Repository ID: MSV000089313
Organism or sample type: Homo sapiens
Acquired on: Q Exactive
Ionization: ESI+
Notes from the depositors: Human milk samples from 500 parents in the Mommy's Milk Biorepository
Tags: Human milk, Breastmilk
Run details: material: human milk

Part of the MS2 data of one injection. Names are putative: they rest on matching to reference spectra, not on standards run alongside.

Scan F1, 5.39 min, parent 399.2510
top [70-100%]: 57.0704 [C4H9+] 199.0731 [C6H16O5P+]
high [30-70%]: 55.0548 [C4H7+] 83.0857 [C6H11+] 101.0962 [C6H13O+] 299.1620 [C12H28O6P+]
mid [10-30%]: 98.9842 [H4O4P+] 143.0107 [C2H8O5P+]
low [0-10%]: 59.0496 [C3H7O+] 124.9998 [C2H6O4P+] 200.0767 300.1650 343.2227 399.2509 [C18H40O7P+ precursor]
Call: Tri(butoxyethyl)phosphate, CCCCOCCOP(=O)(OCCOCCCC)OCCOCCCC; C18H39O7P, [M+H]+. No standard was run. Estimated probability 0.96.
Possible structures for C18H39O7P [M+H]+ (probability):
- Tri(butoxyethyl)phosphate, CCCCOCCOP(=O)(OCCOCCCC)OCCOCCCC (96%)
- something else (4%)

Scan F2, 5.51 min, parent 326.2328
top [70-100%]: 122.0965 [C8H12N+] 168.1020 [C9H14NO2+] 196.0968 [C10H14NO3+]
high [30-70%]: 136.0758 [C8H10NO+] 141.0911 [C8H13O2+] 154.0864 [C8H12NO2+] 214.1075 [C10H16NO4+]
mid [10-30%]: 95.0855 [C7H11+] 107.0856 [C8H11+] 123.0806 [C8H11O+] 150.0915 [C9H12NO+] 178.0864 [C10H12NO2+] 197.1003
low [0-10%]: 186.1126 [C9H16NO3+]
Call: Ion C18H32NO4+, likely [M+H]+ of C18H31NO4; structure open. Estimated probability 0.97.

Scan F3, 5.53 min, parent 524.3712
top [70-100%]: 104.1071 [C5H14NO+] 184.0735 [C5H15NO4P+]
mid [10-30%]: 86.0966 [C5H12N+]
low [0-10%]: 60.0813 [C3H10N+] 125.0000 [C2H6O4P+] 185.0768 341.3048 [C21H41O3+] 524.3701 [C26H55NO7P+ precursor]
Call: LPC 18:0, C26H54NO7P, [M+H]+; lysophosphatidylcholine by its class-specific fragments.

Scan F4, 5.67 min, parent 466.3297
top [70-100%]: 294.3158 [C20H40N+]
high [30-70%]: 312.3263 [C20H42NO+] 448.3192 [C23H47NO5P+ (loss of H2O)] 466.3297 [C23H49NO6P+ precursor]
mid [10-30%]: 155.0105 [C3H8O5P+] 295.3192 313.3294
low [0-10%]: 84.0809 [C5H10N+] 89.0598 133.0859 283.1754 392.2931 [C20H43NO4P+ (loss of C3H6O2)] 449.3226
Call: Ion C23H49NO6P+, likely [M+H]+ of C23H48NO6P; structure open. Estimated probability 0.98.

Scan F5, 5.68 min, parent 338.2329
top [70-100%]: 180.1021 [C10H14NO2+] 208.0969 [C11H14NO3+]
high [30-70%]: 226.1077 [C11H16NO4+]
mid [10-30%]: 107.0857 [C8H11+] 134.0965 [C9H12N+] 135.0805 [C9H11O+] 152.1071 [C9H14NO+] 153.0913 [C9H13O2+] 162.0915 [C10H12NO+] 181.1054 209.1006
low [0-10%]: 91.8914 125.0963 [C8H13O+] 198.1126 [C10H16NO3+]
Call: Ion C19H32NO4+, likely [M+H]+ of C19H31NO4; structure open. Estimated probability 0.90.

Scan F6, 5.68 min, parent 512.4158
top [70-100%]: 89.0598 [C4H9O2+]
high [30-70%]: 133.0860 [C6H13O3+]
mid [10-30%]: 327.2017 [C14H31O8+]
low [0-10%]: 177.1123 [C8H17O4+]
Call: Ion C26H58NO8+, likely [M+NH4]+ of C26H54O8; structure open. Estimated probability 0.96.
Possible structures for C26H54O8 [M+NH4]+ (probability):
- Dodecylheptaglycol, CCCCCCCCCCCCOCCOCCOCCOCCOCCOCCOCCO (30%)
- CCCCCCCCCCC(C)OCCOCCOCCOCCOCCOCCOCCO (in silico) (5%)
- something else (65%)

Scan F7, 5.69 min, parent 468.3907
top [70-100%]: 89.0598
high [30-70%]: 133.0860 283.1753 [C12H27O7+]
mid [10-30%]: 177.1123
low [0-10%]: 90.0632 284.1788
Call: Ion C24H54NO7+, likely [M+NH4]+ of C24H50O7; structure open. Estimated probability 0.90.
Possible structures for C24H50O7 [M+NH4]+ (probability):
- Hexaethylene glycol monododecyl ether, CCCCCCCCCCCCOCCOCCOCCOCCOCCOCCO (15%)
- CCCCCCCCCCC(C)OCCOCCOCCOCCOCCOCCO (in silico) (5%)
- CCCCCCCC(CCCC)OCCOCCOCCOCCOCCOCCO (4%)
- something else (76%)

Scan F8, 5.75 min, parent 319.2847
top [70-100%]: 89.0599
high [30-70%]: 151.0966 [C6H15O4+]
mid [10-30%]: 129.0546 133.0862 184.8890 285.2418
low [0-10%]: 57.0704 [C4H9+] 57.9220 71.0858 [C5H11+] 103.0390 107.0703 [C4H11O3+] 140.0502 212.0603 253.7503
Call: Formula C18H38O4, ion [M+H]+. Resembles Triethylene Glycol Monododecyl Ether (CCCCCCCCCCCCOCCOCCOCCO) but not peak for peak; possibly an isomer. Chain isomers are possible.

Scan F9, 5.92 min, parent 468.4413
top [70-100%]: 468.4413 [C29H58NO3+ precursor]
high [30-70%]: 311.2943 [C20H39O2+] 368.3527 [C23H46NO2+]
mid [10-30%]: 62.0605 [C2H8NO+] 89.0598 102.0913 [C5H12NO+] 133.0860 283.1754 328.3213 [C20H42NO2+] 369.3561
low [0-10%]: 85.0650 [C5H9O+] 91.8908 177.1122 312.2980
Call: Ion formula C29H58NO3+; adduct and structure open. Estimated probability 0.95.
Possible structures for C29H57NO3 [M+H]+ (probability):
- CCCCCCCCCCCCCCCCCC(=O)OCCN1C(C)(C)CC(O)CC1(C)C (21%)
- something else (79%)

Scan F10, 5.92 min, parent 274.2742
top [70-100%]: 274.2741 [C16H36NO2+ precursor]
mid [10-30%]: 57.0704 [C4H9+] 59.0496 [C3H7O+] 71.0858 [C5H11+] 85.1013 [C6H13+] 88.0757 [C4H10NO+]
low [0-10%]: 70.0654 [C4H8N+] 80.9480 89.0598 90.9768 102.0913 [C5H12NO+] 106.0862 [C4H12NO2+] 107.0703 256.2637 [C16H34NO+ (loss of H2O)]
Call: Ion formula C16H36NO2+; adduct and structure open. Estimated probability 1.00.

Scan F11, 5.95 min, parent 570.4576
top [70-100%]: 89.0598 [C4H9O2+]
high [30-70%]: 133.0860 [C6H13O3+]
mid [10-30%]: 177.1122 [C8H17O4+] 371.2280 [C16H35O9+]
low [0-10%]: 87.0441 [C4H7O2+] 372.2319
Call: Ion C29H64NO9+, likely [M+NH4]+ of C29H60O9; structure open. Estimated probability 0.96.
Possible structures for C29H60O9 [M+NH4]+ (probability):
- CCCCCCCCCCCC(C)OCCOCCOCCOCCOCCOCCOCCOCCO (26%)
- CCCCCCCCCCCCCOCCOCCOCCOCCOCCOCCOCCOCCO (14%)
- CCCCCCCCCCC(CC)OCCOCCOCCOCCOCCOCCOCCOCCO (in silico) (4%)
- CCCCCCC(CCCCCC)OCCOCCOCCOCCOCCOCCOCCOCCO (in silico) (3%)
- something else (53%)

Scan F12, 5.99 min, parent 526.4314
top [70-100%]: 89.0598 133.0860
high [30-70%]: 327.2015 [C14H31O8+]
mid [10-30%]: 177.1122
low [0-10%]: 328.2047
Call: Ion C27H60NO8+, likely [M+NH4]+ of C27H56O8; structure open. Class: Organooxygen compounds. Estimated probability 0.99.
Possible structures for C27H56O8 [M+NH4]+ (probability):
- CCCCCCCCCCCCCOCCOCCOCCOCCOCCOCCOCCO (19%)
- CCCCCCCCCCCC(C)OCCOCCOCCOCCOCCOCCOCCO (in silico) (10%)
- something else (71%)

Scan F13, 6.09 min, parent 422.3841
top [70-100%]: 195.1227 [C8H19O5+]
high [30-70%]: 89.0598 133.0859
mid [10-30%]: 239.1489
low [0-10%]: 151.0965 [C6H15O4+] 177.1122 196.1265
Call: Ion C23H52NO5+, likely [M+NH4]+ of C23H48O5; structure open. Estimated probability 0.92.
Possible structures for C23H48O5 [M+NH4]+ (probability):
- 2-[2-[2-(2-pentadecoxyethoxy)ethoxy]ethoxy]ethanol, CCCCCCCCCCCCCCCOCCOCCOCCOCCO (48%)
- something else (52%)

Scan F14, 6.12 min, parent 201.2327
top [70-100%]: 128.1434 [C8H18N+ (loss of C4H11N)]
mid [10-30%]: 86.0965 [C5H12N+]
low [0-10%]: 129.1466 131.9745 201.2325 [C12H29N2+ precursor]
Call: Ion C12H29N2+, likely [M+H]+ of C12H28N2; structure open. Estimated probability 0.96.
Possible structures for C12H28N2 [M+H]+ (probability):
- N,N,N',N'-tetraethylbutane-1,4-diamine, CCN(CC)CCCCN(CC)CC (14%)
- N,N'-dimethyl-N,N'-di(propan-2-yl)butane-1,4-diamine, CC(C)N(C)CCCCN(C)C(C)C (5%)
- something else (81%)

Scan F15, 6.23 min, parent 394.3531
top [70-100%]: 89.0598 195.1228 [C8H19O5+]
high [30-70%]: 133.0860
low [0-10%]: 57.0704 [C4H9+] 71.0859 [C5H11+] 91.8913 107.0703 [C4H11O3+] 151.0965 [C6H15O4+] 177.1123 196.1260
Call: Ion C21H48NO5+, likely [M+NH4]+ of C21H44O5; structure open. Estimated probability 0.98.
Possible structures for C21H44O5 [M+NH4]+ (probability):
- 2-[2-[2-(2-tridecoxyethoxy)ethoxy]ethoxy]ethanol, CCCCCCCCCCCCCOCCOCCOCCOCCO (13%)
- 2-[2-[2-(2-tridecan-7-yloxyethoxy)ethoxy]ethoxy]ethanol, CCCCCCC(CCCCCC)OCCOCCOCCOCCO (6%)
- CCCCCCCCCCCC(C)OCCOCCOCCOCCO (in silico) (4%)
- something else (77%)

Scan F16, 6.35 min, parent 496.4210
top [70-100%]: 89.0598
high [30-70%]: 133.0860 283.1753 [C12H27O7+]
mid [10-30%]: 177.1122
low [0-10%]: 284.1789
Call: Ion C26H58NO7+, likely [M+NH4]+ of C26H54O7; structure open. Class: Organooxygen compounds. Estimated probability 0.92.
Possible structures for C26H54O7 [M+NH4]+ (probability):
- 3,6,9,12,15,18-Hexaoxadotriacontan-1-ol, CCCCCCCCCCCCCCOCCOCCOCCOCCOCCOCCO (30%)
- CCCCCCCCCCCCC(C)OCCOCCOCCOCCOCCOCCO (in silico) (7%)
- something else (63%)

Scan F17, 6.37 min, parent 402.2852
top [70-100%]: 181.0496 [C9H9O4+]
high [30-70%]: 109.0649 [C7H9O+]
mid [10-30%]: 199.0601 [C9H11O5+] 255.1228 311.1854
low [0-10%]: 137.0598 [C8H9O2+] 153.0547 [C8H9O3+] 182.0529
Call: Ion C21H40NO6+, likely [M+NH4]+ of C21H36O6; structure open. Estimated probability 0.98.
Possible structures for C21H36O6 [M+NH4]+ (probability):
- tributyl cyclohexane-1,2,4-tricarboxylate, CCCCOC(=O)C1CCC(C(=O)OCCCC)C(C(=O)OCCCC)C1 (22%)
- tributyl cyclohexane-1,2,3-tricarboxylate, CCCCOC(=O)C1CCCC(C(=O)OCCCC)C1C(=O)OCCCC (13%)
- tributyl cyclohexane-1,3,5-tricarboxylate, CCCCOC(=O)C1CC(C(=O)OCCCC)CC(C(=O)OCCCC)C1 (11%)
- tris(2-methylpropyl) cyclohexane-1,2,3-tricarboxylate, CC(C)COC(=O)C1CCCC(C(=O)OCC(C)C)C1C(=O)OCC(C)C (9%)
- tris(2-methylpropyl) cyclohexane-1,3,5-tricarboxylate, CC(C)COC(=O)C1CC(C(=O)OCC(C)C)CC(C(=O)OCC(C)C)C1 (7%)
- something else (38%)

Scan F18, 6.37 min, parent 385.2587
top [70-100%]: 109.0649 [C7H9O+] 181.0496 [C9H9O4+]
mid [10-30%]: 153.0547 [C8H9O3+] 182.0530
low [0-10%]: 79.0545 [C6H7+] 81.0701 [C6H9+] 110.0682 125.0599 [C7H9O2+] 137.0598 [C8H9O2+] 155.0704 [C8H11O3+] 171.0652 [C8H11O4+] 199.0601 [C9H11O5+] 255.1230 [C13H19O5+]
Call: Ion C21H37O6+, likely [M+H]+ of C21H36O6; structure open. Estimated probability 0.97.
Possible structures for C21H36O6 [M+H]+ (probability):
- tributyl cyclohexane-1,2,3-tricarboxylate, CCCCOC(=O)C1CCCC(C(=O)OCCCC)C1C(=O)OCCCC (22%)
- tributyl cyclohexane-1,2,4-tricarboxylate, CCCCOC(=O)C1CCC(C(=O)OCCCC)C(C(=O)OCCCC)C1 (15%)
- tris(2-methylpropyl) cyclohexane-1,2,3-tricarboxylate, CC(C)COC(=O)C1CCCC(C(=O)OCC(C)C)C1C(=O)OCC(C)C (9%)
- tributyl cyclohexane-1,3,5-tricarboxylate, CCCCOC(=O)C1CC(C(=O)OCCCC)CC(C(=O)OCCCC)C1 (6%)
- tris(2-methylpropyl) cyclohexane-1,2,4-tricarboxylate, CC(C)COC(=O)C1CCC(C(=O)OCC(C)C)C(C(=O)OCC(C)C)C1 (6%)
- something else (42%)

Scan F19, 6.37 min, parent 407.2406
top [70-100%]: 89.0598 195.1228 [C8H19O5+] 407.2405 [C21H36NaO6+ precursor]
high [30-70%]: 133.0860
low [0-10%]: 57.0704 [C4H9+] 91.8914 107.0702 [C4H11O3+] 149.0234 [C8H5O3+] 151.0965 [C6H15O4+] 177.1124
Call: Ion C21H36NaO6+, likely [M+Na]+ of C21H36O6; structure open. Another ion of the same compound would help confirm this. Estimated probability 0.90.

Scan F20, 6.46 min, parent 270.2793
top [70-100%]: 270.2793 [C17H36NO+ precursor]
mid [10-30%]: 57.0704 [C4H9+] 60.0449 [C2H6NO+] 71.0859 [C5H11+]
low [0-10%]: 51.0062 76.0509 102.0914 [C5H12NO+] 119.0338 141.8157 149.0510 158.1539 [C9H20NO+] 262.1133
Call: Ion C17H36NO+, likely [M+H]+ of C17H35NO; structure open. Estimated probability 0.93.
Possible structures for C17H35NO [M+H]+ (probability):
- N-pentadecylacetamide, CCCCCCCCCCCCCCCNC(C)=O (8%)
- Capsi-amide, CC(=O)NCCCCCCCCCCCCC(C)C (4%)
- something else (88%)
